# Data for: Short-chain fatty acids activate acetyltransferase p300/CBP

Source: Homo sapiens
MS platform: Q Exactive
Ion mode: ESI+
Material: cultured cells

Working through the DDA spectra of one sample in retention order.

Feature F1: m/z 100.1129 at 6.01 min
strong (>30%): 55.055 [C4H7+ (C2H7N lost)] 56.966 83.087 [C6H11+ (NH3 lost)] 100.113 [precursor]
weak (<5%): 84.090
Interpretation: Composition C6H14N+; not identified further. Likely class: Organonitrogen compounds. (p = 1.00)

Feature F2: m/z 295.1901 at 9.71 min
strong (>30%): 57.071 [C4H9+] 85.029 [C4H5O2+] 101.024 [C4H5O3+ (C13H22O lost)] 157.050 [C7H9O4+ (C10H18 lost)] 221.118 [C13H17O3+ (C4H10O lost)]
medium (5-30%): 83.086 [C6H11+] 139.112 [C9H15O+ (C8H12O3 lost)] 175.112 [C12H15O+ (C5H12O3 lost)] 193.123 [C12H17O2+ (C5H10O2 lost)] 239.128 [C13H19O4+ (C4H8 lost)]
Interpretation: Tentative composition C17H27O4+. (p = 0.65)
